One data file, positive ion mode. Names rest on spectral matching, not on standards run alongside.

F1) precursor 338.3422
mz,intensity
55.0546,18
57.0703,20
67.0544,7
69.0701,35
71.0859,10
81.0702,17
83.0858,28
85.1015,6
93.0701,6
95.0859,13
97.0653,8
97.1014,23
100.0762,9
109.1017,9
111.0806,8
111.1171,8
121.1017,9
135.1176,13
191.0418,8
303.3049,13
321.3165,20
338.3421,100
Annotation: C22H43NO, seen as [M+H]+: FA 22:1 amide. tR 9.2 min. Collision energy 40.
Peaks: m/z 55.0546 C4H7+; m/z 57.0703 C4H9+; m/z 67.0544 C5H7+; m/z 69.0701 C5H9+; m/z 71.0859 C5H11+; m/z 81.0702 C6H9+; m/z 83.0858 C6H11+; m/z 85.1015 C6H13+; m/z 93.0701 C7H9+; m/z 95.0859 C7H11+; m/z 97.0653 C6H9O+; m/z 97.1014 C7H13+; m/z 100.0762 C5H10NO+; m/z 109.1017 C8H13+; m/z 111.0806 C7H11O+; m/z 111.1171 C8H15+; m/z 121.1017 C9H13+; m/z 135.1176 C10H15+; m/z 303.3049 C22H39+ loss of H2O + NH3; m/z 321.3165 C22H41O+ loss of NH3; m/z 338.3421 C22H44NO+ (precursor)

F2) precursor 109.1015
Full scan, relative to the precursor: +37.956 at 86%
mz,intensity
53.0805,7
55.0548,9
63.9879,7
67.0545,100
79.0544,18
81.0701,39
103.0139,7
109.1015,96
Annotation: Ion formula C8H13+; adduct and structure open. Estimated probability 1.00. tR 9.2 min. Collision energy 40.
Peaks: m/z 55.0548 C4H7+ loss of C4H6; m/z 67.0545 C5H7+ loss of C3H6; m/z 79.0544 C6H7+ loss of C2H6; m/z 81.0701 C6H9+ loss of C2H4; m/z 109.1015 C8H13+ (precursor)

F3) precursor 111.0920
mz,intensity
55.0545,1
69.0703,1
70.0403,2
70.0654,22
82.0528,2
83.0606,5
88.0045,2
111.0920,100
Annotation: Ion formula C6H11N2+; adduct and structure open. Estimated probability 1.00. tR 9.2 min. Collision energy 40.
Peaks: m/z 55.0545 C4H7+ loss of C2H4N2; m/z 69.0703 C5H9+ loss of CH2N2; m/z 70.0654 C4H8N+ loss of C2H3N; m/z 83.0606 C4H7N2+ loss of C2H4; m/z 111.0920 C6H11N2+ (precursor)

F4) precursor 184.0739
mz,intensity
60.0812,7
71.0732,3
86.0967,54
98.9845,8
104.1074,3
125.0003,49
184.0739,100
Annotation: Ion formula C5H15NO4P+; adduct and structure open. Estimated probability 1.00. tR 9.2 min. Collision energy 40.
Peaks: m/z 60.0812 C3H10N+; m/z 86.0967 C5H12N+ loss of H3PO4; m/z 98.9845 H4O4P+ loss of C5H11N; m/z 104.1074 C5H14NO+ loss of HPO3; m/z 125.0003 C2H6O4P+ loss of C3H9N; m/z 184.0739 C5H15NO4P+ (precursor)

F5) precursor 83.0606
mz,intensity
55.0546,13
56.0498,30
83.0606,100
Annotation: Ion formula C4H7N2+; adduct and structure open. Possibly formed in the source. Estimated probability 1.00. tR 9.2 min. Collision energy 40.
Peaks: m/z 56.0498 C3H6N+ loss of HCN; m/z 83.0606 C4H7N2+ (precursor)

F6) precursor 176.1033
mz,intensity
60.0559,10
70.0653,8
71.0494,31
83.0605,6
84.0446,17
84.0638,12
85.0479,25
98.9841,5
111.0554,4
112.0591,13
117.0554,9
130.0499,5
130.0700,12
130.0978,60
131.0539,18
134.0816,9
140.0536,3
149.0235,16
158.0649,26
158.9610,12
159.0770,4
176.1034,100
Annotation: C6H14N3O3+; most likely C6H13N3O3 as [M+H]+. No structure assigned. Estimated probability 0.99. tR 9.2 min. Collision energy 40.
Chance of each structure for C6H13N3O3 [M+H]+: 0.32 5-Guanidino-2-hydroxypentanoic acid, N=C(N)NCCCC(O)C(=O)O; 0.68 something else
Peaks: m/z 70.0653 C4H8N+; m/z 71.0494 C4H7O+; m/z 83.0605 C4H7N2+ loss of C2H7NO3; m/z 84.0446 C4H6NO+ loss of C2H8N2O2; m/z 111.0554 C5H7N2O+ loss of CH7NO2; m/z 117.0554 C5H9O3+ loss of CH5N3; m/z 130.0499 C5H8NO3+ loss of CH6N2; m/z 130.0978 C5H12N3O+ loss of CH2O2; m/z 134.0816 C5H12NO3+ loss of CH2N2; m/z 159.0770 C6H11N2O3+ loss of NH3; m/z 176.1034 C6H14N3O3+ (precursor)

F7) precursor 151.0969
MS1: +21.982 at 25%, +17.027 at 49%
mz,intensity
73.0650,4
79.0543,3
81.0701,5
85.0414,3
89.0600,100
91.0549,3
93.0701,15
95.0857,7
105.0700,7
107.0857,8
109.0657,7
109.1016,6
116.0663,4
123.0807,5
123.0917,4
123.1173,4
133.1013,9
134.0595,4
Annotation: C6H15O4+; most likely C6H14O4 as [M+H]+. No structure assigned. Estimated probability 0.99. tR 9.2 min. Collision energy 40.
Chance of each structure for C6H14O4 [M+H]+: 0.51 Triethylene glycol, OCCOCCOCCO; 0.49 something else
Peaks: m/z 89.0600 C4H9O2+ loss of C2H6O2

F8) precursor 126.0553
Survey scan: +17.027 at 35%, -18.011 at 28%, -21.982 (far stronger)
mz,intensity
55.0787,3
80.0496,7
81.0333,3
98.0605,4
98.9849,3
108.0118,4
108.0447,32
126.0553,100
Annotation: C6H8NO2+; most likely C6H7NO2 as [M+H]+. No structure assigned. Estimated probability 0.92. tR 9.2 min. Collision energy 40.
Chance of each structure for C6H7NO2 [M+H]+: 0.15 4-Aminocatechol, Nc1ccc(O)c(O)c1; 0.03 3-aminobenzene-1,2-diol, Nc1cccc(O)c1O; 0.82 something else
Peaks: m/z 80.0496 C5H6N+ loss of CH2O2; m/z 81.0333 C5H5O+ loss of CH3NO; m/z 98.0605 C5H8NO+ loss of CO; m/z 108.0447 C6H6NO+ loss of H2O; m/z 126.0553 C6H8NO2+ (precursor)

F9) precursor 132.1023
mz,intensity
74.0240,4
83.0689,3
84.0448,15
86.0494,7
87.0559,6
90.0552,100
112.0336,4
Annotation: C6H14NO2+; most likely C6H13NO2 as [M+H]+. No structure assigned. Likely class: Carboxylic acids and derivatives. Estimated probability 0.94. tR 9.2 min. Collision energy 40.
Chance of each structure for C6H13NO2 [M+H]+: 0.05 2-(propan-2-ylamino)propanoic acid, CC(C)NC(C)C(=O)O; 0.05 Leucine, CC(C)CC(N)C(=O)O; 0.90 something else
Peaks: m/z 74.0240 C2H4NO2+ loss of C4H10; m/z 84.0448 C4H6NO+ loss of C2H8O; m/z 90.0552 C3H8NO2+ loss of C3H6

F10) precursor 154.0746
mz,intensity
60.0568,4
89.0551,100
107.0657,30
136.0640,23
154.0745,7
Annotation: No annotation. tR 9.2 min. Collision energy 40.

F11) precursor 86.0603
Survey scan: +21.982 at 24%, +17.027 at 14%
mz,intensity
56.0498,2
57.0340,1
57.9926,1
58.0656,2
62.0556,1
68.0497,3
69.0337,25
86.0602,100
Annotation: Ion formula C4H8NO+; adduct and structure open. Estimated probability 1.00. tR 9.2 min. Collision energy 40.
Peaks: m/z 56.0498 C3H6N+ loss of CH2O; m/z 57.0340 C3H5O+ loss of CH3N; m/z 58.0656 C3H8N+ loss of CO; m/z 68.0497 C4H6N+ loss of H2O; m/z 69.0337 C4H5O+ loss of NH3; m/z 86.0602 C4H8NO+ (precursor)

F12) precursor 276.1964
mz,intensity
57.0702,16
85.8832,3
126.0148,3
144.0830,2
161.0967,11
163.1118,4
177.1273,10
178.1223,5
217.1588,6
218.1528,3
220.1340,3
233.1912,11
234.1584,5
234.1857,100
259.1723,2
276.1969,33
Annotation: Ion formula C17H26NO2+; adduct and structure open. Estimated probability 0.93. tR 9.3 min. Collision energy 40.
Chance of each structure for C17H25NO2 [M+H]+: 0.10 CC(C)(C)c1cc(C2CC(=O)N2)cc(C(C)(C)C)c1O (in silico); 0.03 3-(3,5-ditert-butyl-2-hydroxyphenyl)prop-2-enamide, CC(C)(C)c1cc(C=CC(N)=O)c(O)c(C(C)(C)C)c1; 0.87 something else
Peaks: m/z 57.0702 C4H9+; m/z 161.0967 C11H13O+; m/z 163.1118 C11H15O+; m/z 177.1273 C12H17O+ loss of C5H9NO; m/z 178.1223 C11H16NO+ loss of C6H10O; m/z 217.1588 C15H21O+ loss of C2H5NO; m/z 233.1912 C16H25O+ loss of HNCO; m/z 234.1857 C15H24NO+ loss of C2H2O; m/z 276.1969 C17H26NO2+ (precursor)

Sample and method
Instrument: Thermo Q Exactive HF-X Orbitrap
Method: positive ion data-dependent MS/MS
Run type: pooled QC
This injection: material: Blood (serum); chromatography: HILIC; SeQuant ZIC- pHILIC (150 x 2.1mm,5um)
Title: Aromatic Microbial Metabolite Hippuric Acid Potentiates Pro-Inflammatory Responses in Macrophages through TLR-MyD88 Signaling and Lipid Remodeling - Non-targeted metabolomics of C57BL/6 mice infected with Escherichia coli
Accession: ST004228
